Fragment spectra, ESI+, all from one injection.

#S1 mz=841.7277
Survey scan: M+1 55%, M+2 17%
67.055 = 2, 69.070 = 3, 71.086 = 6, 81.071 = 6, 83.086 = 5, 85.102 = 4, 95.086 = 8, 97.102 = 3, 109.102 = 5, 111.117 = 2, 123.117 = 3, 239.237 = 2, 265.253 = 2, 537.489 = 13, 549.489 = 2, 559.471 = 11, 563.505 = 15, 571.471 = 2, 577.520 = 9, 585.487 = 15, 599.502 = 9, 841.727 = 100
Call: C52H98NaO6+; most likely C52H98O6 as [M+Na]+. No structure assigned. Likely class: Glycerolipids. Estimated probability 0.92. RT = 21.2 min Energy setting: 27.5.
Annotated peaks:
841.727 C52H98NaO6+ precursor
599.502 C37H68NaO4+
585.487 C36H66NaO4+
571.471 C35H64NaO4+
559.471 C34H64NaO4+
265.253 C18H33O+
239.237 C16H31O+
111.117 C8H15+
109.102 C8H13+
97.102 C7H13+
95.086 C7H11+
85.102 C6H13+
83.086 C6H11+
81.071 C6H9+
71.086 C5H11+
69.070 C5H9+
67.055 C5H7+

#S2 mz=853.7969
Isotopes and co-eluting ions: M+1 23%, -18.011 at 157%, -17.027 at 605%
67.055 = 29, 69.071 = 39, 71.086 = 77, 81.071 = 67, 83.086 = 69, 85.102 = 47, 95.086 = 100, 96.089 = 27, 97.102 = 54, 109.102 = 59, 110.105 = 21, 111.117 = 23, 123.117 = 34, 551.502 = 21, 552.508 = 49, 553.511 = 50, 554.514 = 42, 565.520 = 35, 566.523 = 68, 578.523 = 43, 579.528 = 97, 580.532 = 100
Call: Ion formula C52H105N2O6+; adduct and structure open. Another ion of the same compound would help confirm this. Estimated probability 0.98. RT = 22.3 min Energy setting: 27.5.
Annotated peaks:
580.532 C36H70NO4+
565.520 C36H69O4+
111.117 C8H15+
109.102 C8H13+
97.102 C7H13+
95.086 C7H11+
85.102 C6H13+
83.086 C6H11+
81.071 C6H9+
71.086 C5H11+
69.071 C5H9+
67.055 C5H7+

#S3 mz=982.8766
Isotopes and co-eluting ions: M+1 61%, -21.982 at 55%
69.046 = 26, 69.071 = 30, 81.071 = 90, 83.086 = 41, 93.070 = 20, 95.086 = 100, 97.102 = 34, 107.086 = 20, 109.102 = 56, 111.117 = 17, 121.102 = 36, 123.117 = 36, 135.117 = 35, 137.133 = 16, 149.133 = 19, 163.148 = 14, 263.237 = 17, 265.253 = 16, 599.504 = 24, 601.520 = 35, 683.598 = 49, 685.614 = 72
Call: C63H116NO6+; most likely C63H112O6 as [M+NH4]+. No structure assigned. Estimated probability 0.93. RT = 22.4 min Energy setting: 27.5.
Annotated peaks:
601.520 C39H69O4+
599.504 C39H67O4+
265.253 C18H33O+
263.237 C18H31O+
163.148 C12H19+
111.117 C8H15+
109.102 C8H13+
107.086 C8H11+
97.102 C7H13+
95.086 C7H11+
93.070 C7H9+
83.086 C6H11+
81.071 C6H9+
69.071 C5H9+

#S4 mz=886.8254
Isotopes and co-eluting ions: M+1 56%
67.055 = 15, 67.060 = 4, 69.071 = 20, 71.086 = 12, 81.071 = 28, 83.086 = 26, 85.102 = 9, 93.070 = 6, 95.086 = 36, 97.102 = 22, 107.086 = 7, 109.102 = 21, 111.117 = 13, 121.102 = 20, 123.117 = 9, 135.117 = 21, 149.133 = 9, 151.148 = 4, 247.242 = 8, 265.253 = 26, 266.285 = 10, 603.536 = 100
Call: Ion formula C57H108NO5+; adduct and structure open. Another ion of the same compound would help confirm this. Estimated probability 0.98. RT = 22.5 min Energy setting: 27.5.
Annotated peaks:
603.536 C39H71O4+
266.285 C18H36N+
265.253 C18H33O+
247.242 C18H31+
151.148 C11H19+
111.117 C8H15+
109.102 C8H13+
107.086 C8H11+
97.102 C7H13+
95.086 C7H11+
93.070 C7H9+
85.102 C6H13+
83.086 C6H11+
81.071 C6H9+
71.086 C5H11+
69.071 C5H9+
67.055 C5H7+

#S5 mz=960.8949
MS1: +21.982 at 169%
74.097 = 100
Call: Ion formula C61H118NO6+; adduct and structure open. Estimated probability 0.92. RT = 22.7 min Energy setting: 27.5.

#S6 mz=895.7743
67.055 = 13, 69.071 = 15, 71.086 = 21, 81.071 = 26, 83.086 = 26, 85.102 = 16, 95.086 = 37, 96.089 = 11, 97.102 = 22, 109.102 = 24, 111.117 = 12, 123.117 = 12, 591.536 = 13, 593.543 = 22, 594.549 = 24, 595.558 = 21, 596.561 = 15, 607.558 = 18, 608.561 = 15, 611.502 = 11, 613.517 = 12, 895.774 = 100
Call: Best ion formula, uncertain: C56H104NaO6+. RT = 23.2 min Energy setting: 27.5.
Annotated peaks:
895.774 C56H104NaO6+ precursor
613.517 C38H70NaO4+
611.502 C38H68NaO4+
111.117 C8H15+
109.102 C8H13+
97.102 C7H13+
95.086 C7H11+
85.102 C6H13+
83.086 C6H11+
81.071 C6H9+
71.086 C5H11+
69.071 C5H9+
67.055 C5H7+

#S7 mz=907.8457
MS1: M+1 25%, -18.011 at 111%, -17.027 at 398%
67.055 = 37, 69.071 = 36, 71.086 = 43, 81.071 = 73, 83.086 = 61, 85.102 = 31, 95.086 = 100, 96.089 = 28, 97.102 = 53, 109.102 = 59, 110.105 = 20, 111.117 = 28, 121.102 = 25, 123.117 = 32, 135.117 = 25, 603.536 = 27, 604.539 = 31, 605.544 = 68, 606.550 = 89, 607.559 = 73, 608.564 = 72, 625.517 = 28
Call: Ion formula C56H111N2O6+; adduct and structure open. Another ion of the same compound would help confirm this. Estimated probability 0.98. RT = 23.3 min Energy setting: 27.5.
Annotated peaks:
625.517 C36H69N2O6+
608.564 C38H74NO4+
606.550 C38H72NO4+
603.536 C34H71N2O6+
111.117 C8H15+
109.102 C8H13+
97.102 C7H13+
95.086 C7H11+
85.102 C6H13+
83.086 C6H11+
81.071 C6H9+
71.086 C5H11+
69.071 C5H9+
67.055 C5H7+

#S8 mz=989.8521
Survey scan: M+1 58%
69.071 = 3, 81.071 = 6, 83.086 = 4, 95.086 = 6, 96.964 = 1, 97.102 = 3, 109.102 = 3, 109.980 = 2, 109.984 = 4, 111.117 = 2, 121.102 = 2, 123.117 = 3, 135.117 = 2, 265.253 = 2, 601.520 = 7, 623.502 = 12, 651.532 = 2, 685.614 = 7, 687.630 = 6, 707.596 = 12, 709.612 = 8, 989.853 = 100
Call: C63H114NaO6+; most likely C63H114O6 as [M+Na]+. No structure assigned. Likely class: Glycerolipids. Estimated probability 0.92. RT = 23.3 min Energy setting: 27.5.
Annotated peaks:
989.853 C63H114NaO6+ precursor
709.612 C45H82NaO4+
707.596 C45H80NaO4+
623.502 C39H68NaO4+
265.253 C18H33O+
111.117 C8H15+
109.102 C8H13+
97.102 C7H13+
95.086 C7H11+
83.086 C6H11+
81.071 C6H9+
69.071 C5H9+

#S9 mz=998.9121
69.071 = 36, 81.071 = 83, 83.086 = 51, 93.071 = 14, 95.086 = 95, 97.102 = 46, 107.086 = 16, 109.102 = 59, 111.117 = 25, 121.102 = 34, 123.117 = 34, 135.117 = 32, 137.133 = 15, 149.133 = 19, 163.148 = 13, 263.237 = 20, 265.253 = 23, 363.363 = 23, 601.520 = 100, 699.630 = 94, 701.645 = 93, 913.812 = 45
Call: Ion formula C64H120NO6+; adduct and structure open. Estimated probability 0.99. RT = 23.8 min Energy setting: 27.5.
Annotated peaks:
913.812 C58H107NO6+•
701.645 C46H85O4+
699.630 C46H83O4+
601.520 C39H69O4+
363.363 C25H47O+
265.253 C18H33O+
263.237 C18H31O+
163.148 C12H19+
111.117 C8H15+
109.102 C8H13+
107.086 C8H11+
97.102 C7H13+
95.086 C7H11+
93.071 C7H9+
83.086 C6H11+
81.071 C6H9+
69.071 C5H9+

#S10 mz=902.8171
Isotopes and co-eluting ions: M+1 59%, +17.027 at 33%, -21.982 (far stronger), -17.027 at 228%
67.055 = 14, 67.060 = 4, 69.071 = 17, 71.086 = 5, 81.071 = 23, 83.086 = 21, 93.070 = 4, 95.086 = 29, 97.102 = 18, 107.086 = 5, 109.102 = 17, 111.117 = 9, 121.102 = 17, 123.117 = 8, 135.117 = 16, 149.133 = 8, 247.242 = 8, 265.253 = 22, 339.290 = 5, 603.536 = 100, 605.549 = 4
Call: Ion formula C55H109NNaO6+; adduct and structure open. Another ion of the same compound would help confirm this. Estimated probability 0.97. RT = 24.1 min Energy setting: 27.5.
Annotated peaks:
605.549 C37H74NaO4+
603.536 C37H72NaO4+
339.290 C19H40NaO3+
265.253 C18H33O+
247.242 C18H31+
111.117 C8H15+
109.102 C8H13+
107.086 C8H11+
97.102 C7H13+
95.086 C7H11+
93.070 C7H9+
83.086 C6H11+
81.071 C6H9+
71.086 C5H11+
69.071 C5H9+
67.055 C5H7+

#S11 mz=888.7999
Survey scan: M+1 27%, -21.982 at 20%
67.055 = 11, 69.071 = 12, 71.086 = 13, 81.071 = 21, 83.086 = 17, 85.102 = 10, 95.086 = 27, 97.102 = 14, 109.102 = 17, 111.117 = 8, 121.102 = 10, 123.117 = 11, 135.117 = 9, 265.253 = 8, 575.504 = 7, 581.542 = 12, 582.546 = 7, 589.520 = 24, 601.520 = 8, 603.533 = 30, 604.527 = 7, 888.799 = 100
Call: The ion is best explained as C56H106NO6+. RT = 24.2 min Energy setting: 27.5.
Annotated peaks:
888.799 C56H106NO6+ precursor
601.520 C39H69O4+
589.520 C38H69O4+
265.253 C18H33O+
111.117 C8H15+
109.102 C8H13+
97.102 C7H13+
95.086 C7H11+
85.102 C6H13+
83.086 C6H11+
81.071 C6H9+
71.086 C5H11+
69.071 C5H9+
67.055 C5H7+

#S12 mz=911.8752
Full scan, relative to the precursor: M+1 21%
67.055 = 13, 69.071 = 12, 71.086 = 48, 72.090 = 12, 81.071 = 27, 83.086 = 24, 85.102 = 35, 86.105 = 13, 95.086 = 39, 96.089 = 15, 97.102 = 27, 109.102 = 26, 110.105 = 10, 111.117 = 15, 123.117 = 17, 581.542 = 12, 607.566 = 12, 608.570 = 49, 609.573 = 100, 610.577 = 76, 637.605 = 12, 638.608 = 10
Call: Ion formula C56H115N2O6+; adduct and structure open. Another ion of the same compound would help confirm this. Estimated probability 0.96. RT = 25.2 min Energy setting: 27.5.
Annotated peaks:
111.117 C8H15+
109.102 C8H13+
97.102 C7H13+
95.086 C7H11+
85.102 C6H13+
83.086 C6H11+
81.071 C6H9+
71.086 C5H11+
69.071 C5H9+
67.055 C5H7+

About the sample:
Source: Homo sapiens
Acquired on: Thermo Q Exactive Orbitrap
Material: adipose tissue
Clinical group: healthy
Extract: hexane phase (neutral lipids)
Sample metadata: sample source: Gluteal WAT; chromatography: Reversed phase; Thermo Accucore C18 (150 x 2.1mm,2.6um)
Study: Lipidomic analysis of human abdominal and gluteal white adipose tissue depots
